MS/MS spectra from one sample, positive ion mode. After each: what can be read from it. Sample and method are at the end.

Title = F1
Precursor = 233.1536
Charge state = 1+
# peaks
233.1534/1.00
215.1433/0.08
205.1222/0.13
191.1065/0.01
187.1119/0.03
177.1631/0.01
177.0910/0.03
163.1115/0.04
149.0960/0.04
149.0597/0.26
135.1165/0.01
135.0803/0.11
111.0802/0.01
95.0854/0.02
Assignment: Ion formula C15H21O2+; adduct and structure open. (p = 1.00). RT = 12.7 min.
Annotated peaks: m/z 95.0854 C7H11+; m/z 111.0802 C7H11O+; m/z 135.0803 C9H11O+ loss of C6H10O; m/z 135.1165 C10H15+ loss of C5H6O2; m/z 149.0597 C9H9O2+ loss of C6H12; m/z 149.0960 C10H13O+ loss of C5H8O; m/z 163.1115 C11H15O+ loss of C4H6O; m/z 177.0910 C11H13O2+ loss of C4H8; m/z 187.1119 C13H15O+ loss of C2H6O; m/z 191.1065 C12H15O2+ loss of C3H6; m/z 205.1222 C13H17O2+ loss of C2H4; m/z 215.1433 C15H19O+ loss of H2O; m/z 233.1534 C15H21O2+ precursor

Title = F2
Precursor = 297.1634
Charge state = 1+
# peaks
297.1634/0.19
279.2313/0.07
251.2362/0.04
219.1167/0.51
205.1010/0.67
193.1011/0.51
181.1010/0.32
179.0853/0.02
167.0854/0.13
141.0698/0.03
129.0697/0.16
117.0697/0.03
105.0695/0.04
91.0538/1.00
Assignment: Ion formula C23H21+; adduct and structure open. (p = 0.94). RT = 14.6 min.
Annotated peaks: m/z 91.0538 C7H7+; m/z 129.0697 C10H9+; m/z 167.0854 C13H11+; m/z 181.1010 C14H13+; m/z 193.1011 C15H13+; m/z 205.1010 C16H13+ loss of C7H8; m/z 219.1167 C17H15+ loss of C6H6; m/z 297.1634 C23H21+ precursor

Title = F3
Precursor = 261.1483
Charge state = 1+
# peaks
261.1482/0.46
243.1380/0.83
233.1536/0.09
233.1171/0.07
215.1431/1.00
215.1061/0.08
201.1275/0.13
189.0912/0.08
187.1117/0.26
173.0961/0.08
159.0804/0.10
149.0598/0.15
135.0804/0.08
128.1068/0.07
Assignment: Likely formula C16H20O3 ([M+H]+, ion C16H21O3+). (p = 0.86). RT = 9.4 min.
Annotated peaks: m/z 135.0804 C9H11O+; m/z 149.0598 C9H9O2+; m/z 159.0804 C11H11O+; m/z 173.0961 C12H13O+ loss of C4H8O2; m/z 187.1117 C13H15O+ loss of C3H6O2; m/z 189.0912 C12H13O2+ loss of C4H8O; m/z 201.1275 C14H17O+ loss of C2H4O2; m/z 215.1061 C14H15O2+ loss of C2H6O; m/z 215.1431 C15H19O+ loss of CH2O2; m/z 233.1171 C14H17O3+ loss of C2H4; m/z 233.1536 C15H21O2+ loss of CO; m/z 243.1380 C16H19O2+ loss of H2O; m/z 261.1482 C16H21O3+ precursor

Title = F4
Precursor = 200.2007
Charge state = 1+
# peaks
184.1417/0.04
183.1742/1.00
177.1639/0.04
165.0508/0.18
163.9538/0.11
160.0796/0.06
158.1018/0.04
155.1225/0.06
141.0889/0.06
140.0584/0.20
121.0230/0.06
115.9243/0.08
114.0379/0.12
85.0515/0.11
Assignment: Ion formula C12H26NO+; adduct and structure open. (p = 0.97). RT = 0.9 min.
Annotated peaks: m/z 183.1742 C12H23O+ loss of NH3

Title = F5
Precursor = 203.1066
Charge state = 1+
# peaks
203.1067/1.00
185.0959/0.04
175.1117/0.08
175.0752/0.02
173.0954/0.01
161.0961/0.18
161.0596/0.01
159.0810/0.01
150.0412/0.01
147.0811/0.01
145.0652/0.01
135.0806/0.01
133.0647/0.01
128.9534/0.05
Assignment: Ion formula C13H15O2+; adduct and structure open. (p = 0.97). RT = 12.7 min.
Annotated peaks: m/z 135.0806 C9H11O+ loss of C4H4O; m/z 147.0811 C10H11O+ loss of C3H4O; m/z 159.0810 C11H11O+ loss of C2H4O; m/z 161.0961 C11H13O+ loss of C2H2O; m/z 173.0954 C12H13O+ loss of CH2O; m/z 175.0752 C11H11O2+ loss of C2H4; m/z 175.1117 C12H15O+ loss of CO; m/z 185.0959 C13H13O+ loss of H2O; m/z 203.1067 C13H15O2+ precursor

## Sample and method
Species: Homo sapiens
Mass spectrometer: LTQ Orbitrap Velos
Sample metadata: method: lipidomics, positive mode; material: Calu-3 2B4 cells; treatment: MERS-CoV delta4b mutant infection; time: 0 hours
Project: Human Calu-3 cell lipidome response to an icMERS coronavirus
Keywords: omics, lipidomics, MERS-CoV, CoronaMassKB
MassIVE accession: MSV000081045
